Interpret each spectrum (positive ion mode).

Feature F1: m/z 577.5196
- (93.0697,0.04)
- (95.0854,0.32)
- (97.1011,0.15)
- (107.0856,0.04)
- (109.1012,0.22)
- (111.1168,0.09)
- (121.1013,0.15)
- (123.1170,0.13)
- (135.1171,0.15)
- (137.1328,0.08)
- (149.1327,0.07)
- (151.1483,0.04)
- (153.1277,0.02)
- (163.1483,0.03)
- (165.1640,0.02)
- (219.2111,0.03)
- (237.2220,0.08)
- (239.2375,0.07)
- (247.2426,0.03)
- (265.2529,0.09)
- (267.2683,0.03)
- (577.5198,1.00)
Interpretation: The ion is C37H69O4+. RT 16.8 min.
Peak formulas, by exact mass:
  93.0697 C7H9+
  95.0854 C7H11+
  97.1011 C7H13+
  107.0856 C8H11+
  109.1012 C8H13+
  111.1168 C8H15+
  121.1013 C9H13+
  123.1170 C9H15+
  135.1171 C10H15+
  137.1328 C10H17+
  149.1327 C11H17+
  151.1483 C11H19+
  153.1277 C10H17O+
  163.1483 C12H19+
  165.1640 C12H21+
  219.2111 C16H27+
  237.2220 C16H29O+
  239.2375 C16H31O+
  247.2426 C18H31+
  265.2529 C18H33O+
  267.2683 C18H35O+
  577.5198 C37H69O4+ precursor

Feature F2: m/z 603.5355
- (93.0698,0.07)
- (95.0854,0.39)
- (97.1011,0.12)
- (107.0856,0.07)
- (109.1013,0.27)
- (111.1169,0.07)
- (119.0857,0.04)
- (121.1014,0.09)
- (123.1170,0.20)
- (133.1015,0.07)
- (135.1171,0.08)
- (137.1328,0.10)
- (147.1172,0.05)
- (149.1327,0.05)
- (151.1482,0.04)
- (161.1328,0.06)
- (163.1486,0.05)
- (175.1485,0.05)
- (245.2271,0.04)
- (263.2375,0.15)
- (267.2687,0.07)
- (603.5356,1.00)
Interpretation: Likely formula C39H72O5 ([M+H-H2O]+, ion C39H71O4+). Likely class: Glycerolipids. RT 17.1 min.
Peak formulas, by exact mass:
  93.0698 C7H9+
  95.0854 C7H11+
  97.1011 C7H13+
  107.0856 C8H11+
  109.1013 C8H13+
  111.1169 C8H15+
  119.0857 C9H11+
  121.1014 C9H13+
  123.1170 C9H15+
  133.1015 C10H13+
  135.1171 C10H15+
  137.1328 C10H17+
  147.1172 C11H15+
  149.1327 C11H17+
  151.1482 C11H19+
  161.1328 C12H17+
  163.1486 C12H19+
  175.1485 C13H19+
  245.2271 C18H29+
  263.2375 C18H31O+
  267.2687 C18H35O+
  603.5356 C39H71O4+ precursor

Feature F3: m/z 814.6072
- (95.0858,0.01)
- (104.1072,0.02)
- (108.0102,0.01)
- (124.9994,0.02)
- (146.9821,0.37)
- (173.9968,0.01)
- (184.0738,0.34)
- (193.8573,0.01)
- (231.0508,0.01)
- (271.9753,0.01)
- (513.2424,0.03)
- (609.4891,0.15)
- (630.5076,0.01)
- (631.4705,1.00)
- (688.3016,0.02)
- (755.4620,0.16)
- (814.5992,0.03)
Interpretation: Not annotated. RT 17.1 min.

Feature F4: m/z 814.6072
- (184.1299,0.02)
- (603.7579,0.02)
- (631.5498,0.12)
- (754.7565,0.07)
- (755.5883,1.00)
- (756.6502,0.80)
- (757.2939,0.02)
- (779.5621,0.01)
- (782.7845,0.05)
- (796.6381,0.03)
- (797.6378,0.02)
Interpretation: No confident match or formula. RT 17.2 min.

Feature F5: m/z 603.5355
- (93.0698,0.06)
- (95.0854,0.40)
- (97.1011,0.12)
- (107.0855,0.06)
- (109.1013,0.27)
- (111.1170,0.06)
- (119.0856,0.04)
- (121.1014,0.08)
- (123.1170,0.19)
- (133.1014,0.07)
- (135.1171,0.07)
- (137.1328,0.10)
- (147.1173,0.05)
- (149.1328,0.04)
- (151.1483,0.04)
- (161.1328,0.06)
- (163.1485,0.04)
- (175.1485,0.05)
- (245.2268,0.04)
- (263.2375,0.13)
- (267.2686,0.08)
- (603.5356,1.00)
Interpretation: Likely formula C39H72O5 ([M+H-H2O]+, ion C39H71O4+). Likely class: Glycerolipids. RT 17.2 min.
Peak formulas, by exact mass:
  93.0698 C7H9+
  95.0854 C7H11+
  97.1011 C7H13+
  107.0855 C8H11+
  109.1013 C8H13+
  111.1170 C8H15+
  119.0856 C9H11+
  121.1014 C9H13+
  123.1170 C9H15+
  133.1014 C10H13+
  135.1171 C10H15+
  137.1328 C10H17+
  147.1173 C11H15+
  149.1328 C11H17+
  151.1483 C11H19+
  161.1328 C12H17+
  163.1485 C12H19+
  175.1485 C13H19+
  245.2268 C18H29+
  263.2375 C18H31O+
  267.2686 C18H35O+
  603.5356 C39H71O4+ precursor

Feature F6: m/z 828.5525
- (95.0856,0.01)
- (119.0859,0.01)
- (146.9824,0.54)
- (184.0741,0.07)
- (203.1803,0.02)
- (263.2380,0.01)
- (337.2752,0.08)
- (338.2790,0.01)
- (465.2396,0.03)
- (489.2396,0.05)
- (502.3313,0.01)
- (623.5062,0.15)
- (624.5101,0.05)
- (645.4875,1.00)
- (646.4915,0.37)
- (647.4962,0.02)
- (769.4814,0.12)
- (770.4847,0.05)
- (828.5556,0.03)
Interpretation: Likely formula C46H80NO8P ([M+Na]+, ion C46H80NNaO8P+). Likely class: Glycerophospholipids. RT 17.3 min.
Peak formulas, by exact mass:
  146.9824 C2H5NaO4P+
  337.2752 C21H37O3+
  623.5062 C41H67O4+
  769.4814 C43H71NaO8P+
  828.5556 C46H80NNaO8P+ precursor

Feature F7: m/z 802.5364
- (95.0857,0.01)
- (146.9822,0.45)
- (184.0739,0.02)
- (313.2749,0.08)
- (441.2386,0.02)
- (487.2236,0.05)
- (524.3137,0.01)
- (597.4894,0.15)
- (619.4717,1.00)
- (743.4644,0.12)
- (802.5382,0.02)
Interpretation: Likely formula C44H78NO8P ([M+Na]+, ion C44H78NNaO8P+). Likely class: Glycerophospholipids. RT 17.5 min.
Peak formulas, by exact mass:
  146.9822 C2H5NaO4P+
  313.2749 C19H37O3+
  487.2236 C25H37NaO6P+
  743.4644 C41H69NaO8P+
  802.5382 C44H78NNaO8P+ precursor

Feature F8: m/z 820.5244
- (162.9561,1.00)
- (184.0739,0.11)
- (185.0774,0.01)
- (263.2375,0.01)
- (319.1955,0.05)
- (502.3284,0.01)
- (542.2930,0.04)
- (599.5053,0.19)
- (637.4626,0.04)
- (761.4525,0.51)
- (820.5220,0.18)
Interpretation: No annotation. RT 17.7 min.

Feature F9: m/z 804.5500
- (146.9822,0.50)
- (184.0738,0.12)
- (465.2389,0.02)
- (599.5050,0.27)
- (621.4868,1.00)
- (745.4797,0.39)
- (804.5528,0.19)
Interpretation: Likely formula C44H80NO8P ([M+Na]+, ion C44H80NNaO8P+). Likely class: Glycerophospholipids. RT 17.8 min.
Peak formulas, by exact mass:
  146.9822 C2H5NaO4P+
  745.4797 C41H71NaO8P+
  804.5528 C44H80NNaO8P+ precursor

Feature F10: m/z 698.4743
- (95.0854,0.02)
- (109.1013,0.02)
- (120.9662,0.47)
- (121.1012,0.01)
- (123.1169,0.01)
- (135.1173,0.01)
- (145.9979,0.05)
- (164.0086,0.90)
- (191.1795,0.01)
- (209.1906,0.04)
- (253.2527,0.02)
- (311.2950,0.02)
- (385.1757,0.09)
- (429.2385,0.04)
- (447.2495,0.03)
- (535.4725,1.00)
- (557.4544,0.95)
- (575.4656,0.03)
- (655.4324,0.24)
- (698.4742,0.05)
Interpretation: Likely formula C36H70NO8P ([M+Na]+, ion C36H70NNaO8P+). RT 18.1 min.
Peak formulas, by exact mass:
  145.9979 C2H6NNaO3P+
  164.0086 C2H8NNaO4P+
  385.1757 C17H31NaO6P+
  557.4544 C34H62NaO4+
  655.4324 C34H65NaO8P+
  698.4742 C36H70NNaO8P+ precursor

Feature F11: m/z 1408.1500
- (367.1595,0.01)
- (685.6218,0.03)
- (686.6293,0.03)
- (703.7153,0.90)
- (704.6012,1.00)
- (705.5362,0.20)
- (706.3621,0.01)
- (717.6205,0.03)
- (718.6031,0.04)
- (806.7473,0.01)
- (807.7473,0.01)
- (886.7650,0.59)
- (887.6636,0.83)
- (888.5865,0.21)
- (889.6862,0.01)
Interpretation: Unassigned. RT 18.3 min.

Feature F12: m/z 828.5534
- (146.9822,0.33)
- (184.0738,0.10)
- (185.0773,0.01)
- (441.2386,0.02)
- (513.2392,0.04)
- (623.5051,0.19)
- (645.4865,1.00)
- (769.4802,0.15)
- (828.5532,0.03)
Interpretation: Likely formula C46H80NO8P ([M+Na]+, ion C46H80NNaO8P+). Likely class: Glycerophospholipids. RT 18.4 min.
Peak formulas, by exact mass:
  146.9822 C2H5NaO4P+
  513.2392 C27H39NaO6P+
  769.4802 C43H71NaO8P+
  828.5532 C46H80NNaO8P+ precursor

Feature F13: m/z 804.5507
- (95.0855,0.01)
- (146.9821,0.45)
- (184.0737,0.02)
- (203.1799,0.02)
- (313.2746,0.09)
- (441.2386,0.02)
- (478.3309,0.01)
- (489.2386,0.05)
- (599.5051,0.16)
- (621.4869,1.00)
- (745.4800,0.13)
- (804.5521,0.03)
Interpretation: Likely formula C44H80NO8P ([M+Na]+, ion C44H80NNaO8P+). Likely class: Glycerophospholipids. RT 18.8 min.
Peak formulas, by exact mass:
  146.9821 C2H5NaO4P+
  313.2746 C19H37O3+
  489.2386 C25H39NaO6P+
  745.4800 C41H71NaO8P+
  804.5521 C44H80NNaO8P+ precursor

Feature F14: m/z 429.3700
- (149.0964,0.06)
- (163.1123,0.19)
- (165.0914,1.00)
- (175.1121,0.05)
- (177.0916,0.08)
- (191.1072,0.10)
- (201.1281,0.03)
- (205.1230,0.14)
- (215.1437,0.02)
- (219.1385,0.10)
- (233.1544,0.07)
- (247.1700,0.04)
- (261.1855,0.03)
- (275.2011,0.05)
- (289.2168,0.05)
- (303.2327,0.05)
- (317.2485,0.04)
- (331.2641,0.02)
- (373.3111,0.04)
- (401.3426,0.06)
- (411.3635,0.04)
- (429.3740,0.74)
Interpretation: The ion is C29H49O2+. Likely class: Prenol lipids. RT 19.0 min.
Peak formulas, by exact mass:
  149.0964 C10H13O+
  163.1123 C11H15O+
  165.0914 C10H13O2+
  175.1121 C12H15O+
  177.0916 C11H13O2+
  191.1072 C12H15O2+
  205.1230 C13H17O2+
  219.1385 C14H19O2+
  233.1544 C15H21O2+
  275.2011 C18H27O2+
  289.2168 C19H29O2+
  303.2327 C20H31O2+
  401.3426 C27H45O2+
  429.3740 C29H49O2+ precursor
Chance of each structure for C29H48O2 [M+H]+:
  Cc1c(C)c2c(c(C)c1O)C=CC(C)(CCCC(C)CCCC(C)CCCC(C)C)O2: 27%
  C=C(C)C(CCC(C)CCCC(C)C)CCC1(C)CCc2c(C)c(O)c(C)c(C)c2O1: 4%
  not listed: 69%

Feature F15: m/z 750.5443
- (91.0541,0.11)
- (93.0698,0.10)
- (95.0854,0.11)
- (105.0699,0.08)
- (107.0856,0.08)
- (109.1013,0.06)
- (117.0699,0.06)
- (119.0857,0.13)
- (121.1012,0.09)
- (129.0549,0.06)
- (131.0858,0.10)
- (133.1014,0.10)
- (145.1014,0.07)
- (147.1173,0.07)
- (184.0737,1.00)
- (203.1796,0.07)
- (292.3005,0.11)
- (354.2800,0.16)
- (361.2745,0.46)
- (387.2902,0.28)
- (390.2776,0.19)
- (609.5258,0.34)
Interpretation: The ion is C43H77NO7P+. RT 20.0 min.
Peak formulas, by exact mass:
  91.0541 C7H7+
  93.0698 C7H9+
  95.0854 C7H11+
  105.0699 C8H9+
  107.0856 C8H11+
  109.1013 C8H13+
  117.0699 C9H9+
  119.0857 C9H11+
  121.1012 C9H13+
  129.0549 C6H9O3+
  131.0858 C10H11+
  133.1014 C10H13+
  145.1014 C11H13+
  147.1173 C11H15+
  184.0737 C5H15NO4P+
  203.1796 C15H23+
  292.3005 C20H38N+
  354.2800 C24H36NO+
  361.2745 C23H37O3+
  387.2902 C25H39O3+
  609.5258 C41H69O3+

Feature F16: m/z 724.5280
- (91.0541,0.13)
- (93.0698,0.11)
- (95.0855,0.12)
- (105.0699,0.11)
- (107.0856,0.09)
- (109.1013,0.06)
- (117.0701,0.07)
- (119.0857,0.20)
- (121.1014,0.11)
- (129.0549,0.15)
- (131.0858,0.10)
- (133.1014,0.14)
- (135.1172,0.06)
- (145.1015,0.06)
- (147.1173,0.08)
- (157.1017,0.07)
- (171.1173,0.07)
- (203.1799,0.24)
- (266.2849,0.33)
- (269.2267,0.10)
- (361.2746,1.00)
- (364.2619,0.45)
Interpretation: The ion is C41H75NO7P+. Likely class: Glycerophospholipids. RT 20.2 min.
Peak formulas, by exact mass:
  91.0541 C7H7+
  93.0698 C7H9+
  95.0855 C7H11+
  105.0699 C8H9+
  107.0856 C8H11+
  109.1013 C8H13+
  117.0701 C9H9+
  119.0857 C9H11+
  121.1014 C9H13+
  129.0549 C6H9O3+
  131.0858 C10H11+
  133.1014 C10H13+
  135.1172 C10H15+
  145.1015 C11H13+
  147.1173 C11H15+
  157.1017 C12H13+
  171.1173 C13H15+
  203.1799 C15H23+
  266.2849 C18H36N+
  269.2267 C20H29+
  361.2746 C23H37O3+
  364.2619 C18H39NO4P+

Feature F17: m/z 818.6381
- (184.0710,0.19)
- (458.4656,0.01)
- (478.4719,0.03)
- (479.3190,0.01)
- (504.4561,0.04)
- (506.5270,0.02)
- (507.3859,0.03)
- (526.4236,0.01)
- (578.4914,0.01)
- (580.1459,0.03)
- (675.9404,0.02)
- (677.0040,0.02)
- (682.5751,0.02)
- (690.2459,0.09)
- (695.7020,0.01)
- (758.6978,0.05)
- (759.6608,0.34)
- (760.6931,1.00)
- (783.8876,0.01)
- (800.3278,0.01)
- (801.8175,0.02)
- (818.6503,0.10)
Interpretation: Unknown. RT 20.4 min.

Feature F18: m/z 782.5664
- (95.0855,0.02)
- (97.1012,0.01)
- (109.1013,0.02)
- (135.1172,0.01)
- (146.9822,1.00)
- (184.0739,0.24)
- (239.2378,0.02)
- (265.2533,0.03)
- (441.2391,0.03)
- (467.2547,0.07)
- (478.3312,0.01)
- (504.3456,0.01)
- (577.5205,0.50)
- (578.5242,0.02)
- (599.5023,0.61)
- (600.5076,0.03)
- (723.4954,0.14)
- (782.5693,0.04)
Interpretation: Lipid PC 34:1 (C42H82NO8P, [M+Na]+); chains and positions are not fixed. RT 20.5 min.
Peak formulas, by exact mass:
  146.9822 C2H5NaO4P+
  467.2547 C23H41NaO6P+
  723.4954 C39H73NaO8P+
  782.5693 C42H82NNaO8P+ precursor

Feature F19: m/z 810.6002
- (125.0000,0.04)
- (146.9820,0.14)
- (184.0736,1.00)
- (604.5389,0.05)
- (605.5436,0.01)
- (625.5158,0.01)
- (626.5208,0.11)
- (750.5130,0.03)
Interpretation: Likely formula C46H84NO8P ([M+H]+, ion C46H85NO8P+). Likely class: Glycerophospholipids. RT 20.9 min.
Peak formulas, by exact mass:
  184.0736 C5H15NO4P+

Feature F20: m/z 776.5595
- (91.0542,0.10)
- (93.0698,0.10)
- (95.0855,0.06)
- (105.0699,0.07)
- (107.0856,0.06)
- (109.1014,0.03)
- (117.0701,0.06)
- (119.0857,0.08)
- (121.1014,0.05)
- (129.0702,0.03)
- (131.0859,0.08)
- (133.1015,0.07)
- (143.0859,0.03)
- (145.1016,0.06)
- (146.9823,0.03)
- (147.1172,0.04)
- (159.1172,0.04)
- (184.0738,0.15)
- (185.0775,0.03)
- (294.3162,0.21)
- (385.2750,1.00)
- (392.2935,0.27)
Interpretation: The ion is C45H79NO7P+. Likely class: Glycerophospholipids. RT 21.5 min.
Peak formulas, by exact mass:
  91.0542 C7H7+
  93.0698 C7H9+
  95.0855 C7H11+
  105.0699 C8H9+
  107.0856 C8H11+
  117.0701 C9H9+
  119.0857 C9H11+
  121.1014 C9H13+
  131.0859 C10H11+
  133.1015 C10H13+
  145.1016 C11H13+
  184.0738 C5H15NO4P+
  294.3162 C20H40N+
  385.2750 C25H37O3+

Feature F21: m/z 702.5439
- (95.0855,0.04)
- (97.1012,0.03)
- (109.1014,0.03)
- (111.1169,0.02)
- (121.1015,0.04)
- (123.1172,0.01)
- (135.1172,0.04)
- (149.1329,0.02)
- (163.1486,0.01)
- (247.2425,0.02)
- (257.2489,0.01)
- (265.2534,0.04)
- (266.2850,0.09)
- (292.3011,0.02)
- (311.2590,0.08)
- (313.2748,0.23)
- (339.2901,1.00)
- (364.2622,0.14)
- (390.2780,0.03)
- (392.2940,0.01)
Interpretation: Likely formula C39H76NO7P ([M+H]+, ion C39H77NO7P+). Likely class: Glycerophospholipids. RT 21.8 min.
Peak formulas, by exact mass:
  266.2850 C18H36N+
  311.2590 C19H35O3+
  313.2748 C19H37O3+
  339.2901 C21H39O3+

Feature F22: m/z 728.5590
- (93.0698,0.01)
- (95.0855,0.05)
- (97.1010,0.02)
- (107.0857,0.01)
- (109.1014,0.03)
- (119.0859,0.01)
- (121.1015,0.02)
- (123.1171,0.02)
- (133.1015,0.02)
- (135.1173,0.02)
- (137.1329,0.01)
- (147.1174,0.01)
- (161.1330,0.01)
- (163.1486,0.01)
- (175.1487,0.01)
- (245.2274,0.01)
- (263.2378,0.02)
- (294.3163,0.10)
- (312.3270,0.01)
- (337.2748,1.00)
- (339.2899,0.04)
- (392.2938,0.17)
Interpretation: The ion is C41H79NO7P+. Likely class: Glycerophospholipids. RT 22.1 min.
Peak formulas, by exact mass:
  95.0855 C7H11+
  294.3163 C20H40N+
  337.2748 C21H37O3+

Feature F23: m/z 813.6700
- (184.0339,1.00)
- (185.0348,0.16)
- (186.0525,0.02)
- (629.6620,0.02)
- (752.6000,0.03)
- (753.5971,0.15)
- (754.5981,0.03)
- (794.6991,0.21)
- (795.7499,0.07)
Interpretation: No annotation. RT 22.1 min.

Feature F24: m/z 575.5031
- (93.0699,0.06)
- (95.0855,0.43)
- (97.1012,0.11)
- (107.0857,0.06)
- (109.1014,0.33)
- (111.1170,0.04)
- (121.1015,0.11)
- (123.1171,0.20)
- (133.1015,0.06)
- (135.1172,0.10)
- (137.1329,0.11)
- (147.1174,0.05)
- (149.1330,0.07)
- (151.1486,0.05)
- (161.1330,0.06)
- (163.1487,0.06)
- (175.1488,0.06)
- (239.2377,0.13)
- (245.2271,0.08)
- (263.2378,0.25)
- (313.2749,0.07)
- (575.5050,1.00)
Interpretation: The ion is C37H67O4+. Likely class: Glycerolipids. RT 22.4 min.
Peak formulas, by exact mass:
  93.0699 C7H9+
  95.0855 C7H11+
  97.1012 C7H13+
  107.0857 C8H11+
  109.1014 C8H13+
  111.1170 C8H15+
  121.1015 C9H13+
  123.1171 C9H15+
  133.1015 C10H13+
  135.1172 C10H15+
  137.1329 C10H17+
  147.1174 C11H15+
  149.1330 C11H17+
  151.1486 C11H19+
  161.1330 C12H17+
  163.1487 C12H19+
  175.1488 C13H19+
  239.2377 C16H31O+
  245.2271 C18H29+
  263.2378 C18H31O+
  313.2749 C19H37O3+
  575.5050 C37H67O4+ precursor

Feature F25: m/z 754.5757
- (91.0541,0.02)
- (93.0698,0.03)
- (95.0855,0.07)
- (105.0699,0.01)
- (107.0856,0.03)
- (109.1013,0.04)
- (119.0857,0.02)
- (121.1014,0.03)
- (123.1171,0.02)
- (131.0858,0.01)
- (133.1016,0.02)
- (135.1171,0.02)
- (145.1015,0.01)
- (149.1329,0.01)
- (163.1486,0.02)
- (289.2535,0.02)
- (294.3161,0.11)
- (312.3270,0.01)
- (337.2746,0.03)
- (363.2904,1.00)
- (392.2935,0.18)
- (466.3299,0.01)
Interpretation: The ion is C43H81NO7P+. RT 22.4 min.
Peak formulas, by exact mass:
  95.0855 C7H11+
  294.3161 C20H40N+
  363.2904 C23H39O3+

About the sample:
Acquired on: LTQ Velos ETD
Study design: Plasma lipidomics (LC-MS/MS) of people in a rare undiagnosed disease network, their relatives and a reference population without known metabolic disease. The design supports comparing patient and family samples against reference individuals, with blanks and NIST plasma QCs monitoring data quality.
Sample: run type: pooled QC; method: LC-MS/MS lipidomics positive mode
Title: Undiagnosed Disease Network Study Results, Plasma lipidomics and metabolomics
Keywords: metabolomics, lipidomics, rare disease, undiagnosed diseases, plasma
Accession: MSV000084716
